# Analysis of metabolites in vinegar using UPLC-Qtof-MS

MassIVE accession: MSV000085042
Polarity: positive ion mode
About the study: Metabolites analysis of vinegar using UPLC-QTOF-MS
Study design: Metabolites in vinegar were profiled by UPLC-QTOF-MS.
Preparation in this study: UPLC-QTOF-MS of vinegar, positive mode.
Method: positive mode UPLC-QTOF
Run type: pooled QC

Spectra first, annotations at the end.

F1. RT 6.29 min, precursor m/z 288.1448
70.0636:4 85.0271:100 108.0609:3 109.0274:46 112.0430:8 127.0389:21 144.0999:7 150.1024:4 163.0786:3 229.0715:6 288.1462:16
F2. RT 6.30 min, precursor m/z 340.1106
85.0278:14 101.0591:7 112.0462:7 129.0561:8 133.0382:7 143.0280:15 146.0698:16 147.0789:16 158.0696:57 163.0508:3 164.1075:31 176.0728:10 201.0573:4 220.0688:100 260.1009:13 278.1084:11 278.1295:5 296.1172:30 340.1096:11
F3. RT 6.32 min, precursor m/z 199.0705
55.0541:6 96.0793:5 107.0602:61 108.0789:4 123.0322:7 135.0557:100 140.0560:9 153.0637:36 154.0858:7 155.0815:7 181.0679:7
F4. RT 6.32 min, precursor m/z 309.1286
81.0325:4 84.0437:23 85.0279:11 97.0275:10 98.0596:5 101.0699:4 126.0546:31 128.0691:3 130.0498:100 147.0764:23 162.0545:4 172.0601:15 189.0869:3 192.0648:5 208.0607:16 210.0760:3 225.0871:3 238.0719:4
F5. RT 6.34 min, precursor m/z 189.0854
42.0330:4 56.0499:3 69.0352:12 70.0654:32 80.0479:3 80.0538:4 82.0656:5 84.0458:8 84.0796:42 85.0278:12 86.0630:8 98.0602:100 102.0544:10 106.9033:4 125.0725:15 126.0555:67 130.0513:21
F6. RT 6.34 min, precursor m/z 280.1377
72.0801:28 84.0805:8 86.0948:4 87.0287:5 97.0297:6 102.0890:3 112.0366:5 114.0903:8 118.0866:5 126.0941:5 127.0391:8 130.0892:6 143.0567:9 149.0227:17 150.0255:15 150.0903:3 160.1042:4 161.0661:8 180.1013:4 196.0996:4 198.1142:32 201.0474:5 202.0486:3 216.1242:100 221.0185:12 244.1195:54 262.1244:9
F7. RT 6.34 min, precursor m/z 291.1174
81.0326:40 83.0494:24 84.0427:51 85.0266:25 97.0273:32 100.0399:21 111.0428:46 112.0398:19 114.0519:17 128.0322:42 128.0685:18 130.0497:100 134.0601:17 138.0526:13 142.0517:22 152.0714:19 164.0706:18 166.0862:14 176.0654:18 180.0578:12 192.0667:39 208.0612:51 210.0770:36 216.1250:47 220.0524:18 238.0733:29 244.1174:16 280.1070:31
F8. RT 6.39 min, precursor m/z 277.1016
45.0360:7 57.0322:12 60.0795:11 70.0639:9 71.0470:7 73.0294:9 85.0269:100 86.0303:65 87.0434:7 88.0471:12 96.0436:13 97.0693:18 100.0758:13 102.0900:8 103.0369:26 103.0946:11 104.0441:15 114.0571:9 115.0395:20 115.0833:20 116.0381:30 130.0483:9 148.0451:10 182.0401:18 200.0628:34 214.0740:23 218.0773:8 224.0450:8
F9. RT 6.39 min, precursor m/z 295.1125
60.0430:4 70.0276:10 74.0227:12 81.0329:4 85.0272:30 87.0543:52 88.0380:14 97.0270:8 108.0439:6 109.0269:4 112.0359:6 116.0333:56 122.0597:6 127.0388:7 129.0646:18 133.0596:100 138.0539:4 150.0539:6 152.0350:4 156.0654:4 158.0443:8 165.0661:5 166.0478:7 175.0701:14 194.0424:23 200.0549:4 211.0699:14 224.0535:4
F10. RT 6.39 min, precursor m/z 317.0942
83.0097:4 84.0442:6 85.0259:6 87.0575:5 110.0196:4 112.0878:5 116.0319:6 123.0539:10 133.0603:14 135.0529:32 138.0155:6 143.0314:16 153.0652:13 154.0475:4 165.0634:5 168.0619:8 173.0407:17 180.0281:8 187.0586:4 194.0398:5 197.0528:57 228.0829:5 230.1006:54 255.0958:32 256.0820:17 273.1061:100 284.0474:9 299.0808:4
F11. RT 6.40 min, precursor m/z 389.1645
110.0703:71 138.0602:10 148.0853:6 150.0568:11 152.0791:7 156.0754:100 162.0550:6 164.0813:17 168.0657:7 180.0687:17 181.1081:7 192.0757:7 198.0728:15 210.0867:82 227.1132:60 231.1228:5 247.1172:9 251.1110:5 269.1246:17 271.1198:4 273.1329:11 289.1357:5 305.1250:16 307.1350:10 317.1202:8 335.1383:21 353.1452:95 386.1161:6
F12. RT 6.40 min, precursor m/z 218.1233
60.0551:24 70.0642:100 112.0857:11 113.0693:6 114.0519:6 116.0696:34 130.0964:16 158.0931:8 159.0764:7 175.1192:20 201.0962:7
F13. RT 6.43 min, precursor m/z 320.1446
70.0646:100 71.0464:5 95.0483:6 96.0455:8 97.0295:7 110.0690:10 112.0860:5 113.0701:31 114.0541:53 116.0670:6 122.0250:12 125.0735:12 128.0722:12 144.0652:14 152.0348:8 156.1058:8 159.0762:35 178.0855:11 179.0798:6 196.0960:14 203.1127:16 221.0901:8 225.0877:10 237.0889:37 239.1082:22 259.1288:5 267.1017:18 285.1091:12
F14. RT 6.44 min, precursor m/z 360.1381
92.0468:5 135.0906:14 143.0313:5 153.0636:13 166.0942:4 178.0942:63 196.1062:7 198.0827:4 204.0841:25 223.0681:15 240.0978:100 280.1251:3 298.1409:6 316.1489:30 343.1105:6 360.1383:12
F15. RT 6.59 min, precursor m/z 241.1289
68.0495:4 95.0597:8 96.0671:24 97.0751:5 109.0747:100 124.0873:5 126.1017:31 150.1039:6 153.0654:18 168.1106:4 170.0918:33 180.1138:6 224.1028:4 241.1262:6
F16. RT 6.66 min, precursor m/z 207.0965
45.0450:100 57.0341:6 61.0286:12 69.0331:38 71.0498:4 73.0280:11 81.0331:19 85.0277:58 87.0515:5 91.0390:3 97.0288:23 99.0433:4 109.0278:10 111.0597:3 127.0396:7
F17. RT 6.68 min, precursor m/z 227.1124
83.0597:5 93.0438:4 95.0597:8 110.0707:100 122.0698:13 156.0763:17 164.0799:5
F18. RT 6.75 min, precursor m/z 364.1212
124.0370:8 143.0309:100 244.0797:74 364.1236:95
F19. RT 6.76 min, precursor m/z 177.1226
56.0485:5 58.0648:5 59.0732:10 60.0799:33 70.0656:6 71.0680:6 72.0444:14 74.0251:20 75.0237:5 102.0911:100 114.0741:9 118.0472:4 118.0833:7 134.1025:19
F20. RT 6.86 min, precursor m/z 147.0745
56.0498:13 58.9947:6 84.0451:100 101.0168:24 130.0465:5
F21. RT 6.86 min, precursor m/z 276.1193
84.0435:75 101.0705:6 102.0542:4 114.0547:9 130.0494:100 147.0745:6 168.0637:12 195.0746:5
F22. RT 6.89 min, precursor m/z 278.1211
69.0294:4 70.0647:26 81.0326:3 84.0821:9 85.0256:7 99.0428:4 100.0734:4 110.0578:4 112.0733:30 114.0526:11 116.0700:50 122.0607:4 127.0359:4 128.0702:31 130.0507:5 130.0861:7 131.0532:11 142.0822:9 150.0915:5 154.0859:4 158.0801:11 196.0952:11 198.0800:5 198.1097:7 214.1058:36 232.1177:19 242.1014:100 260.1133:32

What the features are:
F1 (288.1448): Ion formula C13H22NO6+; adduct and structure open. Likely class: Fatty Acyls. (p = 1.00).
Annotated peaks: 85.0271 C4H5O2+ | 109.0274 C6H5O2+ (loss of C7H17NO4) | 127.0389 C6H7O3+ (loss of C7H15NO3) | 144.0999 C7H14NO2+ (loss of C6H8O4) | 229.0715 C10H13O6+ (loss of C3H9N) | 288.1462 precursor
F2 (340.1106): Likely formula C12H19N3O7 ([M+Na]+, ion C12H19N3NaO7+). Likely class: Carboxylic acids and derivatives. (p = 0.92).
Annotated peaks: 85.0278 C4H5O2+ | 101.0591 C5H9O2+ | 164.1075 C10H14NO+ (loss of C2H5N2NaO6) | 260.1009 C11H15N3NaO3+ (loss of CH4O4) | 278.1084 C11H17N3NaO4+ (loss of CH2O3) | 296.1172 C11H19N3NaO5+ (loss of CO2) | 340.1096 precursor
Candidates for C12H19N3O7 [M+Na]+, with the chance of each: O=CC(NC(Cc1cnc[nH]1)C(=O)O)C(O)C(O)C(O)CO (in silico), p=0.18 | O=C(O)C(Cc1cnc[nH]1)NC1OC(CO)C(O)C(O)C1O, p=0.04 | something else, p=0.78
F3 (199.0705): Likely formula C8H10N2O4 ([M+H]+, ion C8H11N2O4+). (p = 0.90).
Annotated peaks: 55.0541 C4H7+ (loss of C4H4N2O4) | 96.0793 C6H10N+ (loss of C2HNO4) | 107.0602 C6H7N2+ (loss of C2H4O4) | 108.0789 C7H10N+ (loss of CHNO4) | 135.0557 C7H7N2O+ (loss of CH2O2 + H2O) | 153.0637 C7H9N2O2+ (loss of CH2O2) | 155.0815 C7H11N2O2+ (loss of CO2)
F4 (309.1286): Likely formula C11H20N2O8 ([M+H]+, ion C11H21N2O8+). Likely class: Carboxylic acids and derivatives. (p = 0.98).
Annotated peaks: 84.0437 C4H6NO+ | 85.0279 C4H5O2+ | 97.0275 C5H5O2+ | 98.0596 C5H8NO+ | 101.0699 C4H9N2O+ | 126.0546 C6H8NO2+ (loss of C5H13NO6) | 130.0498 C5H8NO3+ (loss of C6H13NO5) | 147.0764 C5H11N2O3+ (loss of C6H10O5) | 172.0601 C7H10NO4+ (loss of C4H11NO4) | 192.0648 C10H10NO3+ (loss of CH11NO5) | 208.0607 C10H10NO4+ (loss of CH11NO4)
Candidates for C11H20N2O8 [M+H]+, with the chance of each: NC(=O)CCC(NCC1(O)OCC(O)C(O)C1O)C(=O)O, p=0.12 | NC(=O)CCC(NCC(=O)C(O)C(O)C(O)CO)C(=O)O, p=0.10 | NC(=O)CCC(NC(C=O)C(O)C(O)C(O)CO)C(=O)O (in silico), p=0.09 | NC(=O)CCC(NC1OC(CO)C(O)C(O)C1O)C(=O)O, p=0.05 | something else, p=0.64
F5 (189.0854): Ion formula C7H13N2O4+; adduct and structure open. (p = 0.97).
Annotated peaks: 70.0654 C4H8N+ (loss of C3H5NO4) | 82.0656 C5H8N+ (loss of C2H5NO4) | 84.0458 C4H6NO+ (loss of C3H7NO3) | 84.0796 C5H10N+ (loss of C2H3NO4) | 85.0278 C4H5O2+ (loss of C3H8N2O2) | 98.0602 C5H8NO+ (loss of C2H5NO3) | 102.0544 C4H8NO2+ (loss of C3H5NO2) | 126.0555 C6H8NO2+ (loss of CH5NO2)
F6 (280.1377): Likely formula C11H21NO7 ([M+H]+, ion C11H22NO7+). Likely class: Carboxylic acids and derivatives.
Annotated peaks: 72.0801 C4H10N+ | 84.0805 C5H10N+ (loss of C6H12O7) | 97.0297 C5H5O2+ (loss of C6H17NO5) | 114.0903 C6H12NO+ (loss of C5H10O6) | 118.0866 C5H12NO2+ (loss of C6H10O5) | 127.0391 C6H7O3+ (loss of C5H15NO4) | 149.0227 C8H5O3+ (loss of C3H17NO4) | 216.1242 C10H18NO4+ (loss of CH2O2 + H2O) | 244.1195 C11H18NO5+ (loss of 2 H2O) | 262.1244 C11H20NO6+ (loss of H2O)
Candidates for C11H21NO7 [M+H]+, with the chance of each: CC(C)C(NCC(=O)C(O)C(O)C(O)CO)C(=O)O, p=0.22 | N-(1-Deoxy-1-fructosyl)valine, CC(C)C(NCC1(O)OC(CO)C(O)C1O)C(=O)O, p=0.20 | N-(1-deoxy-fructopyranos-1-yl)-valine betaine, CC(C)C(NCC1(O)OCC(O)C(O)C1O)C(=O)O, p=0.19 | CC(C)C(NC(C=O)C(O)C(O)C(O)CO)C(=O)O, p=0.08 | something else, p=0.31
F7 (291.1174): Ion formula C11H19N2O7+; adduct and structure open. Likely class: Carboxylic acids and derivatives.
Annotated peaks: 81.0326 C5H5O+ | 83.0494 C5H7O+ | 84.0427 C4H6NO+ | 85.0266 C4H5O2+ | 97.0273 C5H5O2+ (loss of C6H14N2O5) | 100.0399 C4H6NO2+ (loss of C7H13NO5) | 111.0428 C6H7O2+ (loss of C5H12N2O5) | 112.0398 C5H6NO2+ (loss of C6H13NO5) | 128.0322 C5H6NO3+ (loss of C6H13NO4) | 128.0685 C6H10NO2+ (loss of C5H9NO5) | 130.0497 C5H8NO3+ (loss of C6H11NO4) | 134.0601 C8H8NO+ (loss of C3H11NO6) | 138.0526 C7H8NO2+ (loss of C4H11NO5) | 152.0714 C8H10NO2+ (loss of C3H9NO5) | 164.0706 C9H10NO2+ (loss of C2H9NO5) | 166.0862 C9H12NO2+ (loss of C2H7NO5) | 192.0667 C10H10NO3+ (loss of CH9NO4) | 208.0612 C10H10NO4+ (loss of CH9NO3) | 210.0770 C10H12NO4+ (loss of CH7NO3)
Candidates, with the chance of each: Chrysopine, NC(=O)CCC1NCC2(OCC(O)C(O)C2O)OC1=O as [M+H]+, p=0.23 | NC(=O)CCC(NCC(=O)C(O)C(O)C(O)CO)C(=O)O as [M+H-H2O]+, p=0.22 | something else, p=0.55
F8 (277.1016): Ion formula C10H17N2O7+; adduct and structure open. Another ion of the same compound would help confirm this. (p = 0.98).
Annotated peaks: 57.0322 C3H5O+ | 60.0795 C3H10N+ | 70.0639 C4H8N+ | 71.0470 C4H7O+ | 73.0294 C3H5O2+ | 85.0269 C4H5O2+ (loss of C6H12N2O5) | 87.0434 C4H7O2+ (loss of C6H10N2O5) | 96.0436 C5H6NO+ (loss of C5H11NO6) | 100.0758 C5H10NO+ (loss of C5H7NO6) | 102.0900 C5H12NO+ (loss of C5H5NO6) | 103.0369 C4H7O3+ (loss of C6H10N2O4) | 115.0395 C5H7O3+ (loss of C5H10N2O4) | 130.0483 C5H8NO3+ (loss of C5H9NO4)
F9 (295.1125): Likely formula C10H18N2O8 ([M+H]+, ion C10H19N2O8+). Likely class: Carboxylic acids and derivatives.
Annotated peaks: 60.0430 C2H6NO+ | 70.0276 C3H4NO+ | 74.0227 C2H4NO2+ | 81.0329 C5H5O+ | 85.0272 C4H5O2+ | 87.0543 C3H7N2O+ | 88.0380 C3H6NO2+ | 97.0270 C5H5O2+ (loss of C5H14N2O6) | 108.0439 C6H6NO+ (loss of C4H13NO7) | 116.0333 C4H6NO3+ (loss of C6H13NO5) | 122.0597 C7H8NO+ (loss of C3H11NO7) | 127.0388 C6H7O3+ (loss of C4H12N2O5) | 129.0646 C5H9N2O2+ (loss of C5H10O6) | 133.0596 C4H9N2O3+ (loss of C6H10O5) | 150.0539 C8H8NO2+ (loss of C2H11NO6) | 158.0443 C6H8NO4+ (loss of C4H11NO4) | 165.0661 C8H9N2O2+ (loss of C2H10O6) | 166.0478 C8H8NO3+ (loss of C2H11NO5) | 175.0701 C6H11N2O4+ (loss of C4H8O4) | 194.0424 C9H8NO4+ (loss of CH11NO4) | 200.0549 C8H10NO5+ (loss of C2H9NO3) | 211.0699 C9H11N2O4+ (loss of CH8O4) | 224.0535 C10H10NO5+ (loss of H9NO3)
Candidates for C10H18N2O8 [M+H]+, with the chance of each: NC(=O)CC(NC1OC(CO)C(O)C(O)C1O)C(=O)O, p=0.14 | something else, p=0.86
F10 (317.0942): Likely formula C10H18N2O8 ([M+Na]+, ion C10H18N2NaO8+).
Annotated peaks: 83.0097 C2H4NaO2+ | 84.0442 C4H6NO+ | 85.0259 C2H6NaO2+ | 110.0196 C3H5NNaO2+ | 138.0155 C4H5NNaO3+ (loss of C6H13NO5) | 168.0619 C6H11NNaO3+ (loss of C4H7NO5) | 194.0398 C7H9NNaO4+ (loss of C3H9NO4) | 228.0829 C8H15NNaO5+ (loss of C2H3NO3) | 255.0958 C9H16N2NaO5+ (loss of CH2O3) | 273.1061 C9H18N2NaO6+ (loss of CO2) | 299.0808 C10H16N2NaO7+ (loss of H2O)
Candidates for C10H18N2O8 [M+Na]+, with the chance of each: NC(=O)CC(N=CC(O)C(O)C(O)C(O)CO)C(=O)O, p=0.31 | NC(CC(=O)O)C(=O)C1(O)OC(CO)C(O)C(O)C1N, p=0.05 | something else, p=0.64
F11 (389.1645): Ion formula C15H25N4O8+; adduct and structure open. Another ion of the same compound would help confirm this.
Annotated peaks: 110.0703 C5H8N3+ | 148.0853 C8H10N3+ | 156.0754 C6H10N3O2+ | 162.0550 C9H8NO2+ | 164.0813 C8H10N3O+ | 168.0657 C8H10NO3+ | 192.0757 C9H10N3O2+ (loss of C6H15NO6) | 210.0867 C9H12N3O3+ (loss of C6H13NO5) | 227.1132 C9H15N4O3+ (loss of C6H10O5) | 271.1198 C14H15N4O2+ (loss of CH10O6) | 307.1350 C13H23O8+ (loss of C2H2N4) | 353.1452 C15H21N4O6+ (loss of 2 H2O)
F12 (218.1233): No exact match. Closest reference: Prolylarginine, N=C(N)NCCCC(NC(=O)C1CCCN1)C(=O)O ([M+H]+ 272.1717), shifted by -54.0470 (-C4H6). So [M+H]+ of C7H15N5O3. Treat the relationship as a lead only.
Annotated peaks: 70.0642 C4H8N+ (loss of C3H8N4O3) | 112.0857 C5H10N3+ (loss of C2H6N2O3) | 116.0696 C5H10NO2+ (loss of C2H6N4O) | 158.0931 C6H12N3O2+ (loss of CH4N2O) | 159.0764 C6H11N2O3+ (loss of CH5N3) | 175.1192 C6H15N4O2+ (loss of HNCO) | 201.0962 C7H13N4O3+ (loss of NH3)
F13 (320.1446): Ion formula C12H22N3O7+; adduct and structure open. Another ion of the same compound would help confirm this.
Annotated peaks: 70.0646 C4H8N+ | 95.0483 C6H7O+ | 96.0455 C5H6NO+ | 97.0295 C5H5O2+ | 110.0690 C5H8N3+ | 112.0860 C5H10N3+ | 113.0701 C5H9N2O+ | 114.0541 C5H8NO2+ | 122.0250 C6H4NO2+ (loss of C6H18N2O5) | 144.0652 C6H10NO3+ (loss of C6H12N2O4) | 152.0348 C7H6NO3+ (loss of C5H16N2O4) | 159.0762 C6H11N2O3+ (loss of C6H11NO4) | 178.0855 C10H12NO2+ (loss of C2H10N2O5) | 179.0798 C9H11N2O2+ (loss of C3H11NO5) | 196.0960 C10H14NO3+ (loss of C2H8N2O4) | 221.0901 C11H13N2O3+ (loss of CH9NO4) | 225.0877 C10H13N2O4+ (loss of C2H9NO3) | 259.1288 C11H19N2O5+ (loss of CH3NO2) | 285.1091 C12H17N2O6+ (loss of H2O + NH3)
F14 (360.1381): Likely formula C12H23N3O8 ([M+Na]+, ion C12H23N3NaO8+). Likely class: Carboxylic acids and derivatives.
Annotated peaks: 143.0313 C4H8NaO4+ | 166.0942 C6H13N3NaO+ (loss of C6H10O7) | 178.0942 C7H13N3NaO+ (loss of C5H10O7) | 240.0978 C10H14N3O4+ (loss of C2H9NaO4) | 316.1489 C11H23N3NaO6+ (loss of CO2) | 343.1105 C12H20N2NaO8+ (loss of NH3) | 360.1383 precursor
Candidates for C12H23N3O8 [M+Na]+, with the chance of each: NC(=O)NCCCC(NC1OC(CO)C(O)C(O)C1O)C(=O)O, p=0.14 | NC(=O)NCCCC(NC(C=O)C(O)C(O)C(O)CO)C(=O)O (in silico), p=0.13 | something else, p=0.73
F15 (241.1289): Level 2: Anserine | C10H16N4O3 | [M+H]+ | Cn1cncc1CC(N=C(O)CCN)C(=O)O. (Peptidomimetics).
Annotated peaks: 68.0495 C4H6N+ (loss of C6H11N3O3) | 95.0597 C5H7N2+ (*Cc1cncn1C) | 97.0751 C5H9N2+ (*Cc1cncn1C) | 109.0747 C6H9N2+ (loss of C4H8N2O3) | 124.0873 C6H10N3+ (loss of C4H7NO3) | 126.1017 C6H12N3+ (loss of C4H5NO3) | 153.0654 C7H9N2O2+ (*C(Cc1cncn1C)C(=O)O) | 168.1106 C8H14N3O+ (loss of C2H3NO2) | 170.0918 C7H12N3O2+ (loss of C3H5NO) | 180.1138 C9H14N3O+ (loss of CH3NO2) | 224.1028 C10H14N3O3+ (loss of NH3) | 241.1262 precursor
F16 (207.0965): Likely formula C7H14N2O5 ([M+H]+, ion C7H15N2O5+). Likely class: Organooxygen compounds. (p = 0.96).
Annotated peaks: 57.0341 C3H5O+ (loss of C4H10N2O4) | 61.0286 C2H5O2+ (loss of C5H10N2O3) | 69.0331 C4H5O+ (loss of C3H10N2O4) | 71.0498 C4H7O+ (loss of C3H8N2O4) | 73.0280 C3H5O2+ (loss of C4H10N2O3) | 81.0331 C5H5O+ (loss of C2H10N2O4) | 85.0277 C4H5O2+ (loss of C3H10N2O3) | 97.0288 C5H5O2+ (loss of C2H10N2O3) | 109.0278 C6H5O2+ (loss of CH10N2O3) | 127.0396 C6H7O3+ (loss of CH8N2O2)
Candidates for C7H14N2O5 [M+H]+, with the chance of each: NC=NC1OC(CO)C(O)C(O)C1O (in silico), p=0.07 | CN=NC1OC(CO)C(O)C(O)C1O (in silico), p=0.06 | something else, p=0.87
F17 (227.1124): Putatively Carnosine (C9H14N4O3, [M+H]+): NCCC(O)=NC(Cc1cnc[nH]1)C(=O)O. Class: Organic acids and derivatives > Peptidomimetics.
Annotated peaks: 83.0597 C4H7N2+ (*Cc1cnc[nH]1) | 93.0438 C5H5N2+ (loss of C4H10N2O3) | 95.0597 C5H7N2+ (loss of C4H8N2O3) | 110.0707 C5H8N3+ histidine immonium | 122.0698 C6H8N3+ (loss of C3H7NO3) | 156.0763 C6H10N3O2+ (loss of C3H5NO) | 164.0799 C8H10N3O+ (loss of CH5NO2)
F18 (364.1212): Likely formula C12H23NO10 ([M+Na]+, ion C12H23NNaO10+). (p = 0.99).
Annotated peaks: 143.0309 C4H8NaO4+ | 364.1236 precursor
F19 (177.1226): Ion formula C7H17N2O3+; adduct and structure open. (p = 0.97).
Annotated peaks: 56.0485 C3H6N+ (loss of C4H11NO3) | 58.0648 C3H8N+ (loss of C4H9NO3) | 60.0799 C3H10N+ (loss of C4H7NO3) | 70.0656 C4H8N+ (loss of C3H9NO3) | 72.0444 C3H6NO+ (loss of C4H11NO2) | 74.0251 C2H4NO2+ (loss of C5H13NO) | 102.0911 C5H12NO+ (loss of C2H5NO2)
Candidates for C7H17N2O3 [M]+, with the chance of each: [(2S)-4-aminooxy-2-hydroxy-4-oxobutyl]-trimethylazanium, C[N+](C)(C)CC(O)CC(=O)ON, p=0.10 | C[N+](C)(C)CC(O)CC(=O)NO (in silico), p=0.05 | something else, p=0.85
F20 (147.0745): Best structure, with high confidence: Glutamine, NC(=O)CCC(N)C(=O)O (C5H10N2O3, [M+H]+). Likely class: Carboxylic acids and derivatives.
Annotated peaks: 56.0498 C3H6N+ (loss of C2H5NO3) | 84.0451 C4H6NO+ (loss of CH5NO2)
Candidates for C5H10N2O3 [M+H]+, with the chance of each: Glutamine, NC(=O)CCC(N)C(=O)O, p=0.92 | something else, p=0.08
F21 (276.1193): [M+H]+ of gamma-Glutamylglutamine (C10H17N3O6); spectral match. NC(=O)CCC(NC(=O)CCC(N)C(=O)O)C(=O)O Alternative with the same formula: Glu-Gln (N=C(O)CCC(N=C(O)C(N)CCC(=O)O)C(=O)O). Class: Carboxylic acids and derivatives.
Annotated peaks: 84.0435 C4H6NO+ (loss of C6H12N2O5) | 101.0705 C4H9N2O+ (loss of C6H9NO5) | 130.0494 C5H8NO3+ (loss of C5H10N2O3) | 147.0745 C5H11N2O3+ (loss of C5H7NO3) | 168.0637 C8H10NO3+ (loss of C2H8N2O3)
F22 (278.1211): Likely formula C11H19NO7 ([M+H]+, ion C11H20NO7+). Likely class: Carboxylic acids and derivatives.
Annotated peaks: 70.0647 C4H8N+ | 84.0821 C5H10N+ (loss of C6H10O7) | 112.0733 C6H10NO+ (loss of C5H10O6) | 114.0526 C5H8NO2+ (loss of C6H12O5) | 116.0700 C5H10NO2+ (loss of C6H10O5) | 128.0702 C6H10NO2+ (loss of C5H10O5) | 130.0507 C5H8NO3+ (loss of C6H12O4) | 130.0861 C6H12NO2+ (loss of C5H8O5) | 150.0915 C9H12NO+ (loss of C2H8O6) | 154.0859 C8H12NO2+ (loss of C3H8O5) | 158.0801 C7H12NO3+ (loss of C4H8O4) | 196.0952 C10H14NO3+ (loss of CH6O4) | 198.1097 C10H16NO3+ (loss of CH4O4) | 214.1058 C10H16NO4+ (loss of CH2O2 + H2O) | 232.1177 C10H18NO5+ (loss of CH2O2) | 242.1014 C11H16NO5+ (loss of 2 H2O) | 260.1133 C11H18NO6+ (loss of H2O)
Candidates for C11H19NO7 [M+H]+, with the chance of each: O=C(O)C1CCCN1CC1(O)OCC(O)C(O)C1O, p=0.09 | N-(1-Deoxy-1-fructosyl)proline, O=C(O)C1CCCN1CC1(O)OC(CO)C(O)C1O, p=0.07 | O=C(O)C1CCCN1C1C(O)OC(CO)C(O)C1O, p=0.04 | O=CC(O)C(O)C(O)C(O)CN1CCCC1C(=O)O (in silico), p=0.03 | something else, p=0.77
